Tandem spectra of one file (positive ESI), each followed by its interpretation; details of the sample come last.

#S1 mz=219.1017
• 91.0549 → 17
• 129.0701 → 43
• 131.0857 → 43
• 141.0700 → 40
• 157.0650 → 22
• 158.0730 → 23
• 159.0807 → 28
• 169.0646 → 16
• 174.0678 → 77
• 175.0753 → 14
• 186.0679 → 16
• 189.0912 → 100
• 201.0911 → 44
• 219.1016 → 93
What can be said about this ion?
Main product ions: 201.0911 C13H13O2+, 189.0912 C12H13O2+, 131.0857 C10H11+, 129.0701 C10H9+. The ion is C13H15O3+. Estimated probability 1.00. CE 27.5.

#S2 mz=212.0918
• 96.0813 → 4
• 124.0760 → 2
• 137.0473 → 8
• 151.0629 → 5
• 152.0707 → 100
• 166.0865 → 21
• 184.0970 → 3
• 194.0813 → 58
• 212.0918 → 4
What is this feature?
Likely formula C10H13NO4 ([M+H]+, ion C10H14NO4+). Estimated probability 0.95. CE 27.5.

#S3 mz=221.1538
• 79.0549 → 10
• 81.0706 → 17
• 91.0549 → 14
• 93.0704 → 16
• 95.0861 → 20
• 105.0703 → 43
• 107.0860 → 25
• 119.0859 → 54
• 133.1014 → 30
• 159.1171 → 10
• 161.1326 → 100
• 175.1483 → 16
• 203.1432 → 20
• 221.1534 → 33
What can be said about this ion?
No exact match. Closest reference: Walleminone, C=C1CC(O)C(O)C(C)C(=O)CC2C1CC2(C)C ([M+H-H2O]+ 235.1693), shifted by -14.0157 (-CH2). That gives C14H21O2+. Treat the relationship as a lead only. CE 27.5.

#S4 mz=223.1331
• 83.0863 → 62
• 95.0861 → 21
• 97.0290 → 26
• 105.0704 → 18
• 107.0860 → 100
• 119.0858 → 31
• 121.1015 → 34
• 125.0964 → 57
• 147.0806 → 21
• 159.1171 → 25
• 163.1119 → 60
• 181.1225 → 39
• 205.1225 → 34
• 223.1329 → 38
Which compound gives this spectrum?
The ion is C13H19O3+. Estimated probability 1.00. CE 27.5.

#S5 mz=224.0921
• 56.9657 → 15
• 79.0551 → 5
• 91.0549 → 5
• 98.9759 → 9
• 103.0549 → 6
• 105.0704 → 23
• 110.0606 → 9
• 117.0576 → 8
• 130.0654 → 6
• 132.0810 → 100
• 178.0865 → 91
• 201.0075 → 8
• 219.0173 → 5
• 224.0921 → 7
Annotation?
Likely formula C11H13NO4 ([M+H]+, ion C11H14NO4+). Likely class: Carboxylic acids and derivatives. Estimated probability 0.94. CE 27.5.
Chance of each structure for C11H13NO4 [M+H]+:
2-(carboxymethylamino)-3-phenylpropanoic acid, O=C(O)CNC(Cc1ccccc1)C(=O)O (0.49)
not listed (0.51)

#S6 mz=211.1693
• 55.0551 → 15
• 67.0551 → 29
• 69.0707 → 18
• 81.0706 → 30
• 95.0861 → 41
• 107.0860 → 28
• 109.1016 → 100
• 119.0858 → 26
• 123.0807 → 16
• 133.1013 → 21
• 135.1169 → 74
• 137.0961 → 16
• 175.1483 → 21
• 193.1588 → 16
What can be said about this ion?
The ion is C13H23O2+. Estimated probability 1.00. CE 27.5.

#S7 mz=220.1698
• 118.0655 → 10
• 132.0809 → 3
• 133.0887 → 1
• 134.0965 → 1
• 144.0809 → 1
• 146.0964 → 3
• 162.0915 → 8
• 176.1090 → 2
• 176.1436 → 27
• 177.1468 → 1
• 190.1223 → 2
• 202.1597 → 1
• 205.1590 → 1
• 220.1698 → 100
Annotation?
Peaks explained: 176.1436 C12H18N+, 118.0655 C8H8N+. Likely formula C14H21NO ([M+H]+, ion C14H22NO+). Estimated probability 0.98. CE 27.5.
Chance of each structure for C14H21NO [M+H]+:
4-(4-butylphenyl)morpholine, CCCCc1ccc(N2CCOCC2)cc1 (0.14)
4-[4-(2-methylpropyl)phenyl]morpholine, CC(C)Cc1ccc(N2CCOCC2)cc1 (0.05)
4-[3-(2-methylpropyl)phenyl]morpholine, CC(C)Cc1cccc(N2CCOCC2)c1 (0.04)
not listed (0.77)

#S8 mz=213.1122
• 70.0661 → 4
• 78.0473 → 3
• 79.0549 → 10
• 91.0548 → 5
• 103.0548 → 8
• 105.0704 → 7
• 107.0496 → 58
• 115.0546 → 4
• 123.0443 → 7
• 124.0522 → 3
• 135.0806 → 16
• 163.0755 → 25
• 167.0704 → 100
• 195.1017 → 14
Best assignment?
The ion is C11H17O4+. Likely class: Phenols. Estimated probability 1.00. CE 27.5.

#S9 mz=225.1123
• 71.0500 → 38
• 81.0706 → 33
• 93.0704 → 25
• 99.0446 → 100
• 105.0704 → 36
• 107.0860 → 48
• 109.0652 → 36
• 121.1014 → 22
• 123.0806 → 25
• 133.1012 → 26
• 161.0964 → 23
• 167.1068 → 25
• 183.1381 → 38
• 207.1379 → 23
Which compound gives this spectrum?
Main product ions: 107.0860 C8H11+, 105.0704 C8H9+, 99.0446 C5H7O2+, 71.0500 C4H7O+. The ion is C12H17O4+. Estimated probability 0.99. CE 27.5.

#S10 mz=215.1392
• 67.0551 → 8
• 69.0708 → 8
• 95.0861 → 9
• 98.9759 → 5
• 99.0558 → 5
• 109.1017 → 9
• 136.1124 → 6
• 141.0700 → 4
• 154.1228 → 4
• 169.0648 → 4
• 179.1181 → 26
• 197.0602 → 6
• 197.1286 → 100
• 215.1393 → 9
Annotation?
Likely formula C10H18N2O3 ([M+H]+, ion C10H19N2O3+). Estimated probability 0.97. CE 27.5.
Chance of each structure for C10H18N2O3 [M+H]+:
Dethiobiotin, CC1NC(=O)NC1CCCCCC(=O)O (0.30)
6-(2-oxo-1,3-diazinan-4-yl)hexanoic acid, O=C(O)CCCCCC1CCNC(=O)N1 (0.09)
CCC1NC(=O)NC1CCCCC(=O)O (in silico) (0.06)
6-[(4R,5R)-5-(hydroxymethyl)-2-oxoimidazolidin-4-yl]hexanal, O=CCCCCCC1NC(=O)NC1CO (0.03)
not listed (0.52)

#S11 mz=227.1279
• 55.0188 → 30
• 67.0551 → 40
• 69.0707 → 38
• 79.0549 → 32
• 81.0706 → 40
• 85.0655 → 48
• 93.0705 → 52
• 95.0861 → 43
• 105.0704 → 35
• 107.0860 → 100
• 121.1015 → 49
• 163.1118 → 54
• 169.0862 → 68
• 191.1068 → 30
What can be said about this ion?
Main product ions: 169.0862 C9H13O3+, 163.1118 C11H15O+, 107.0860 C8H11+. Likely formula C12H18O4 ([M+H]+, ion C12H19O4+). Estimated probability 0.88. CE 27.5.

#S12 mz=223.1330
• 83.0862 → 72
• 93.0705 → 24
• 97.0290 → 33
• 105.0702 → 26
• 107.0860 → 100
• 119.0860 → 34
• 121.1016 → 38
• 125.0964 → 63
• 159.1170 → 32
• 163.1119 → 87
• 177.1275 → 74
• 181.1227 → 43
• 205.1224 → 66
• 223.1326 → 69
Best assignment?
The ion is C13H19O3+. Estimated probability 1.00. CE 27.5.

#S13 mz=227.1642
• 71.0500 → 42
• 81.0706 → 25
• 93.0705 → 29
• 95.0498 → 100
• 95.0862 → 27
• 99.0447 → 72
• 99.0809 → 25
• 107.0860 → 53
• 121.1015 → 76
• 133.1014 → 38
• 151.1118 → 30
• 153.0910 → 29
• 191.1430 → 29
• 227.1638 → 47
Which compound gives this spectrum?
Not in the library, but it fragments like 7-methylidene-10-oxo-4-propan-2-ylundec-5-enoic acid (C=C(C=CC(CCC(=O)O)C(C)C)CCC(C)=O) offset by -26.0157 = -C2H2. Likely C13H22O3, observed as [M+H]+. The scaffold is a hypothesis. CE 27.5.

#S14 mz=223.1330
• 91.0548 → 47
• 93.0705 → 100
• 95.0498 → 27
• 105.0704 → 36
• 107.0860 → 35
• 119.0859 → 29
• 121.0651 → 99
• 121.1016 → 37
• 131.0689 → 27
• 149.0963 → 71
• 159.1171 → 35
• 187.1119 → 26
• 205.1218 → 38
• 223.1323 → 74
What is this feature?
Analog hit: Rupestonic acid | C=C(C(=O)O)C1CCC(C)C2CC(=O)C(C)=C2C1 | [M+H]+ | delta -26.0157 | -C2H2. That gives C13H18O3 ([M+H]+). The scaffold is a hypothesis. CE 27.5.

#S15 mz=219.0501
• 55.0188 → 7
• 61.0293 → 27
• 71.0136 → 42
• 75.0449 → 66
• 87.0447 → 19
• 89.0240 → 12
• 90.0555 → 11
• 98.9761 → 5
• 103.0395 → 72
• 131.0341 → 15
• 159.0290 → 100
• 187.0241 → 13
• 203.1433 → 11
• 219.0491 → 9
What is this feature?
Fragment formulas: 159.0290 C6H7O5+, 103.0395 C4H7O3+, 75.0449 C3H7O2+. Likely formula C8H10O7 ([M+H]+, ion C8H11O7+). Estimated probability 0.91. CE 27.5.

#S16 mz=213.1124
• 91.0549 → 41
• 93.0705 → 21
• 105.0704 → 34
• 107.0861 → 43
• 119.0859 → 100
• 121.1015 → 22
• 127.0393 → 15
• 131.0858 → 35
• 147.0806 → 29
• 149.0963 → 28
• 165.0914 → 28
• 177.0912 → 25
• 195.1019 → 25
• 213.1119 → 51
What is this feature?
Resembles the [M+H]+ spectrum of Alyxialactone (CC1C(O)CC2C(CO)C(=O)OCC12, m/z 201.1121); the precursor differs by +C. Ion C11H17O4+, neutral C11H16O4. The formula is firmer than the structure. CE 27.5.

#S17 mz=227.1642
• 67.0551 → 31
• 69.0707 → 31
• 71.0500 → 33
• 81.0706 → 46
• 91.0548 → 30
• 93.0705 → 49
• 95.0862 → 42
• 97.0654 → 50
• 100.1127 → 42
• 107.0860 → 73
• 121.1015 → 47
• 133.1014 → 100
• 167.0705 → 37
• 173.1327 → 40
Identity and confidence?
Likely formula C13H22O3 ([M+H]+, ion C13H23O3+). Estimated probability 0.90. CE 27.5.

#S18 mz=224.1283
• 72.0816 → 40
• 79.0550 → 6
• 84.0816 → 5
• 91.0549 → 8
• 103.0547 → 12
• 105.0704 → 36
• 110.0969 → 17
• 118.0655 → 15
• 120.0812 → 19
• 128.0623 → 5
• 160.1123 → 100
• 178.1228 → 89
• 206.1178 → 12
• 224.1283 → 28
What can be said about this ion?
Assigned ions: 178.1228 C11H16NO+, 160.1123 C11H14N+, 120.0812 C8H10N+, 110.0969 C7H12N+, 105.0704 C8H9+, 72.0816 C4H10N+. The ion is C12H18NO3+. Likely class: Carboxylic acids and derivatives. Estimated probability 1.00. CE 27.5.

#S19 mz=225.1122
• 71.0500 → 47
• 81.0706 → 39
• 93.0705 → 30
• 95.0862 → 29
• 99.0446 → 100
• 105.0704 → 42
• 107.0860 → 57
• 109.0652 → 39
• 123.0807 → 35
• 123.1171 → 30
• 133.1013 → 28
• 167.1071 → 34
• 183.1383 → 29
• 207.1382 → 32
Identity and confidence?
The ion is C12H17O4+. Estimated probability 0.99. CE 27.5.

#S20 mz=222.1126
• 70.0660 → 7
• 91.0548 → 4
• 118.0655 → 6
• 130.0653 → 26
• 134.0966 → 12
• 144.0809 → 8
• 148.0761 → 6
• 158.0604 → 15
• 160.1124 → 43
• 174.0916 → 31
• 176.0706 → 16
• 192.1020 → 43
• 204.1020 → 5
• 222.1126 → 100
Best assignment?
The ion is C12H16NO3+. Estimated probability 0.99. CE 27.5.

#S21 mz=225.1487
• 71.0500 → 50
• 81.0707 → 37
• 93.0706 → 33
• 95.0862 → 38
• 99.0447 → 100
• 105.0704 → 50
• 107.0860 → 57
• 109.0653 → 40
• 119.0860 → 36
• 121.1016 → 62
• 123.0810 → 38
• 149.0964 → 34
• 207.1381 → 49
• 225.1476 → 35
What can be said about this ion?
Fragments: 207.1381 C13H19O2+, 121.1016 C9H13+, 107.0860 C8H11+, 105.0704 C8H9+, 99.0447 C5H7O2+, 71.0500 C4H7O+. The ion is C13H21O3+. Estimated probability 1.00. CE 27.5.

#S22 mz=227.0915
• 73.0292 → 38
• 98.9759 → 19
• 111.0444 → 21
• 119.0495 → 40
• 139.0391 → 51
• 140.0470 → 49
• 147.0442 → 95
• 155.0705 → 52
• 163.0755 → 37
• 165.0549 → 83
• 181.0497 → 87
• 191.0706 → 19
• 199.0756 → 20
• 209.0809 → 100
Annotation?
Likely formula C11H14O5 ([M+H]+, ion C11H15O5+). Estimated probability 0.99. CE 27.5.

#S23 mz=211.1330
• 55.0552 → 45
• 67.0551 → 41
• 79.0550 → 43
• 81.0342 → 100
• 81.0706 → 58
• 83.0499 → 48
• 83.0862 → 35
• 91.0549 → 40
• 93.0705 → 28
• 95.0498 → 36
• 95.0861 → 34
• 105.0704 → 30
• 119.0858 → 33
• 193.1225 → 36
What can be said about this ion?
The ion is C12H19O3+. Estimated probability 1.00. CE 27.5.
Chance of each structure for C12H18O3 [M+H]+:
2-furan-octanoic acid, O=C(O)CCCCCCCc1ccco1 (0.47)
not listed (0.53)

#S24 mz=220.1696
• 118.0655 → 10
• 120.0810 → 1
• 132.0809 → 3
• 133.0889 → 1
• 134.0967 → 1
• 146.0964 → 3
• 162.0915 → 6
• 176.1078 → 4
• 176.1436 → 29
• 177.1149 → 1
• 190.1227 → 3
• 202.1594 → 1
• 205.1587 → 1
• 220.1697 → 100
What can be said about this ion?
Fragment formulas: 176.1436 C12H18N+, 162.0915 C10H12NO+, 118.0655 C8H8N+. Likely formula C14H21NO ([M+H]+, ion C14H22NO+). Estimated probability 0.98. CE 27.5.
Chance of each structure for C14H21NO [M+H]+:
4-(4-butylphenyl)morpholine, CCCCc1ccc(N2CCOCC2)cc1 (0.14)
4-[4-(2-methylpropyl)phenyl]morpholine, CC(C)Cc1ccc(N2CCOCC2)cc1 (0.05)
4-[3-(2-methylpropyl)phenyl]morpholine, CC(C)Cc1cccc(N2CCOCC2)c1 (0.04)
not listed (0.77)

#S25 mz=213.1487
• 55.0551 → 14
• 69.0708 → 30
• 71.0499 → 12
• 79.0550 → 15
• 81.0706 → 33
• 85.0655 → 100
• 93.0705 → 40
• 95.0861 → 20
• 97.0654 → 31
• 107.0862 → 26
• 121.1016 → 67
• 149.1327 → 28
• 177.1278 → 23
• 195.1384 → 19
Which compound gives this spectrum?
Fragment formulas: 121.1016 C9H13+, 93.0705 C7H9+, 85.0655 C5H9O+, 81.0706 C6H9+. The ion is C12H21O3+. Estimated probability 1.00. CE 27.5.

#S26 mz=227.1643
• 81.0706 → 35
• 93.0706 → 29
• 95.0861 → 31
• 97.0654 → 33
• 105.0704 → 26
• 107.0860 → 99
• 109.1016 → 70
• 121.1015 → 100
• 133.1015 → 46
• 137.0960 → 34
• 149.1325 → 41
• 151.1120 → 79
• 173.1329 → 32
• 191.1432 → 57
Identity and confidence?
The ion is C13H23O3+. Estimated probability 1.00. CE 27.5.

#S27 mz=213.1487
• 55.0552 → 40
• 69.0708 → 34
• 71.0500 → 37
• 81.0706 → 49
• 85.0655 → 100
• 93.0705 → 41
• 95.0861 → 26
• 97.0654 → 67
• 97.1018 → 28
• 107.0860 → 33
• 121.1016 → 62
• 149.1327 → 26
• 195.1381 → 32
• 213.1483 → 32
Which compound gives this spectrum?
The ion is C12H21O3+. Estimated probability 1.00. CE 27.5.

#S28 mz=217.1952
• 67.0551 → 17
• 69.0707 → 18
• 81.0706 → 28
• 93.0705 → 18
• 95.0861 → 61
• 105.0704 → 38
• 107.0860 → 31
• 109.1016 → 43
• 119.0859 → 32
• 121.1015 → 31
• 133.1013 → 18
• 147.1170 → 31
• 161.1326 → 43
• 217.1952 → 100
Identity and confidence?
Assigned ions: 161.1326 C12H17+, 109.1016 C8H13+, 95.0861 C7H11+. The ion is C16H25+. Estimated probability 1.00. CE 27.5.

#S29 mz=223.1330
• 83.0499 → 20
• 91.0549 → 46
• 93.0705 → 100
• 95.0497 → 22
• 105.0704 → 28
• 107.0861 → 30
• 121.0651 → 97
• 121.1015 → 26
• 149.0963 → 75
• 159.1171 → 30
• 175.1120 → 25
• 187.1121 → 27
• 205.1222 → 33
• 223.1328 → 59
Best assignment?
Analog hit: Eremofortin B | CC(C)=C1CC2(C)C(=CC1=O)C1OC1C(O)C2C | [M+H]+ | delta -26.0157 | -C2H2. Ion C13H19O3+, neutral C13H18O3. The scaffold is a hypothesis. CE 27.5.

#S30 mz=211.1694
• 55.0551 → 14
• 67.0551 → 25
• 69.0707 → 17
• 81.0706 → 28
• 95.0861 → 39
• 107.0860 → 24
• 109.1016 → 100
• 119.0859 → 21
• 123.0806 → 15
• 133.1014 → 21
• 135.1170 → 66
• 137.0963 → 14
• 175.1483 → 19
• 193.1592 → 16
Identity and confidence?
The ion is C13H23O2+. Estimated probability 1.00. CE 27.5.

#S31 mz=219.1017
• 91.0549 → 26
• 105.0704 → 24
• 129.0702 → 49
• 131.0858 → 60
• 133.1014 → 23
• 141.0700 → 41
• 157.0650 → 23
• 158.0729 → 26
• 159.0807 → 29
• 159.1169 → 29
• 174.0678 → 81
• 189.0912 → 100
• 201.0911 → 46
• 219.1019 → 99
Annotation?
Assigned ions: 189.0912 C12H13O2+, 131.0858 C10H11+. The ion is C13H15O3+. Estimated probability 1.00. CE 27.5.

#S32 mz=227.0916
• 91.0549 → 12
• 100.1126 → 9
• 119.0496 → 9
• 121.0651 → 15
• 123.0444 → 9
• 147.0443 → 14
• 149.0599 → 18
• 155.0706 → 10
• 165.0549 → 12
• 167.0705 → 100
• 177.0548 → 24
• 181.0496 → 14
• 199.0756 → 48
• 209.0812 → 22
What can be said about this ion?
Main product ions: 209.0812 C11H13O4+, 177.0548 C10H9O3+, 167.0705 C9H11O3+. Likely formula C11H14O5 ([M+H]+, ion C11H15O5+). Estimated probability 0.91. CE 27.5.

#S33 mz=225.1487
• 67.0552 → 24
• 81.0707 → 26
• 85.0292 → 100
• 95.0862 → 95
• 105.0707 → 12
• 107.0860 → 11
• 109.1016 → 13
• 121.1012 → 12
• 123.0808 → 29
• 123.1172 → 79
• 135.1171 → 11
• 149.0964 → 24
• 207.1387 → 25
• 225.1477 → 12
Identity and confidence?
Fragments: 95.0862 C7H11+, 85.0292 C4H5O2+. Likely formula C13H20O3 ([M+H]+, ion C13H21O3+). Estimated probability 0.91. CE 27.5.

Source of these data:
Species named by the depositors: Toxicodendron succedaneum
Mass spectrometer: Q Exactive
Data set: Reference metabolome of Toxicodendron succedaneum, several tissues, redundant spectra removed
